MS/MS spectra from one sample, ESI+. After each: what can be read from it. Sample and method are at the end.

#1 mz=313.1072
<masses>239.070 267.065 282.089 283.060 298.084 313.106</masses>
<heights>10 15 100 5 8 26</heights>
<ion>"C15H11O3+" "C16H11O4+" "C17H14O4+•" "C16H11O5+" "" "C18H17O5+ (precursor)"</ion>
Annotation?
The ion is C18H17O5+. Estimated probability 0.99. It comes off at 3.6 min.

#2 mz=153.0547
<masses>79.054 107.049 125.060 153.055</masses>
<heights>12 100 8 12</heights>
<ion>"C6H7+" "C7H7O+" "C7H9O2+" "C8H9O3+ (precursor)"</ion>
What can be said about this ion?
Likely formula C8H8O3 ([M+H]+, ion C8H9O3+). Estimated probability 0.93. It comes off at 2.9 min.

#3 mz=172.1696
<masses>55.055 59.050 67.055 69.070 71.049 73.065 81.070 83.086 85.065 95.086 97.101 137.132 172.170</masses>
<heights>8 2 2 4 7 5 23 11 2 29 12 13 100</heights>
<ion>"C4H7+" "C3H7O+" "C5H7+" "C5H9+" "C4H7O+" "C4H9O+" "C6H9+" "C6H11+" "C5H9O+" "C7H11+" "C7H13+" "C10H17+" "C10H22NO+ (precursor)"</ion>
Identity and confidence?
The ion is C10H22NO+. Estimated probability 1.00. It comes off at 3.5 min.

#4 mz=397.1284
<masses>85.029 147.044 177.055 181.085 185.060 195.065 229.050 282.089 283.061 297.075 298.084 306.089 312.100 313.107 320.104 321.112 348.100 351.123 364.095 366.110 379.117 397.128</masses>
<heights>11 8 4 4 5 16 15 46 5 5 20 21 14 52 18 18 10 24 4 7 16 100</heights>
<ion>"C4H5O2+" "C9H7O2+" "C10H9O3+" "C10H13O3+" "C12H9O2+" "C10H11O4+" "C13H9O4+" "C17H14O4+•" "C16H11O5+" "C17H13O5+" "C17H14O5+•" "C19H14O4+•" "C18H16O5+•" "C18H17O5+" "C20H16O4+•" "C20H17O4+" "C21H16O5+•" "C21H19O5+" "" "C21H18O6+•" "C22H19O6+" "C22H21O7+ (precursor)"</ion>
Annotation?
[M+H-H2O]+ of Podophyllotoxin (C22H22O8); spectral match. COc1cc(C2c3cc4c(cc3C(O)C3COC(=O)C23)OCO4)cc(OC)c1OC. It comes off at 3.6 min.

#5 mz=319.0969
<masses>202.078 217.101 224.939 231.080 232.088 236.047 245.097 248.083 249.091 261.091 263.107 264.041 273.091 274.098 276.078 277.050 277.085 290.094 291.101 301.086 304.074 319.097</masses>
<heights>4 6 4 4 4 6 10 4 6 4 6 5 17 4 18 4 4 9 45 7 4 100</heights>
<ion>"" "C17H13+" "" "C17H11O+" "" "C15H8O3+•" "" "" "C17H13O2+" "C18H13O2+" "C18H15O2+" "" "C19H13O2+" "" "C18H12O3+•" "C17H9O4+" "" "C19H14O3+•" "C19H15O3+" "C20H13O3+" "" "C20H15O4+ (precursor)"</ion>
Which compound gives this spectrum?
The ion is C20H15O4+. Estimated probability 1.00. It comes off at 3.3 min.

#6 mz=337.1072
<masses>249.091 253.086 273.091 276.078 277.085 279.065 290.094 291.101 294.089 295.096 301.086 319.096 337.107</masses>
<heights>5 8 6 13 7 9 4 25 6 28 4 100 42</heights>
<ion>"C17H13O2+" "C16H13O3+" "C19H13O2+" "C18H12O3+•" "" "C17H11O4+" "" "C19H15O3+" "" "C18H15O4+" "C20H13O3+" "C20H15O4+" "C20H17O5+ (precursor)"</ion>
Identity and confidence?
Putatively 3-hydroxy-8-methoxy-3-methyl-2,4-dihydrobenzo[a]anthracene-1,7,12-trione (C20H16O5, [M+H]+): O=C1c2cccc(OC)c2C(=O)c2ccc3c(c21)C(=O)CC(C)(O)C3. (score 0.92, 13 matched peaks). It comes off at 3.2 min.

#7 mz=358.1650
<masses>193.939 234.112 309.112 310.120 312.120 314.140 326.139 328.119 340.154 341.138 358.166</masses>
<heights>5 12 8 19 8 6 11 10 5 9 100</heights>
<ion>"" "C13H16NO3+" "C19H17O4+" "C19H18O4+•" "" "" "C19H20NO4+" "" "C20H22NO4+" "C20H21O5+" "C20H24NO5+ (precursor)"</ion>
What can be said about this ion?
The ion is C20H24NO5+. Estimated probability 1.00. It comes off at 3.1 min.

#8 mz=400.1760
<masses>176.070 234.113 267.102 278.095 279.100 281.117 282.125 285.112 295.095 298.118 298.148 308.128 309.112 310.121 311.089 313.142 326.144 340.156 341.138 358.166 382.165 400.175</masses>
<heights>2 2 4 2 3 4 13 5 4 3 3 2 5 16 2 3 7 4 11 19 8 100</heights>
<ion>"" "C13H16NO3+" "C17H15O3+" "" "" "C18H17O3+" "C18H18O3+•" "C17H17O4+" "" "" "" "C19H18NO3+" "C19H17O4+" "C19H18O4+•" "" "" "" "" "C20H21O5+" "C20H24NO5+" "C22H24NO5+" "C22H26NO6+ (precursor)"</ion>
Best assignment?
[M+H]+ of C22H25NO6. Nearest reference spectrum Colchicine, COc1cc2c(c(OC)c1OC)-c1ccc(OC)c(=O)cc1C(NC(C)=O)CC2; the fit is partial, so an isomer is as likely. It comes off at 3.0 min.

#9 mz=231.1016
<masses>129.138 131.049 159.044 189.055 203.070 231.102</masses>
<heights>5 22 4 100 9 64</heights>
<ion>"" "C9H7O+" "C10H7O2+" "C11H9O3+" "C12H11O3+" "C14H15O3+ (precursor)"</ion>
What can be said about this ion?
The ion is C14H15O3+. Class: Coumarins and derivatives. Estimated probability 1.00. It comes off at 3.1 min.

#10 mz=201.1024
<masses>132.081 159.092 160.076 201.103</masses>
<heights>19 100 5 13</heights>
<ion>"C9H10N+" "C10H11N2+" "C10H10NO+" "C12H13N2O+ (precursor)"</ion>
Identity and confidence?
The ion is C12H13N2O+. Estimated probability 0.99. It comes off at 2.9 min.

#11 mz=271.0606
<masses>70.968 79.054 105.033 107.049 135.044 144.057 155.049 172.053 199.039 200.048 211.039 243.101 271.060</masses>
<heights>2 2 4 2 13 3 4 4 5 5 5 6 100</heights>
<ion>"" "" "C7H5O+" "C7H7O+" "C8H7O2+" "C10H8O+•" "C11H7O+" "C11H8O2+•" "C12H7O3+" "C12H8O3+•" "C13H7O3+" "" "C15H11O5+ (precursor)"</ion>
Annotation?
The ion is C15H11O5+. Estimated probability 0.99. It comes off at 2.9 min.

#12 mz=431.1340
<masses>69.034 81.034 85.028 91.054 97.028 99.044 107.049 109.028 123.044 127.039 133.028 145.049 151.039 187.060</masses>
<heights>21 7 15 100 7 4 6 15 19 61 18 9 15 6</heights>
<ion>"C4H5O+" "C5H5O+" "C4H5O2+" "C7H7+" "C5H5O2+" "C5H7O2+" "C7H7O+" "C6H5O2+" "C7H7O2+" "C6H7O3+" "C8H5O2+" "C6H9O4+" "C8H7O3+" "C8H11O5+"</ion>
Identity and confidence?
The ion is C22H23O9+. Estimated probability 0.99. It comes off at 2.9 min.

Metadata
MS platform: Q Exactive
Sample metadata: material: NIH natural products library pooled plates 8, 10, 18, 20, 28; method: ddMS2 collision energy 20 eV with in-source fragmentation; run type: standard
Study: IIN - Benchmarking dataset - NIH Natural Products - Dilutions and in-source fragmentation experiments
Repository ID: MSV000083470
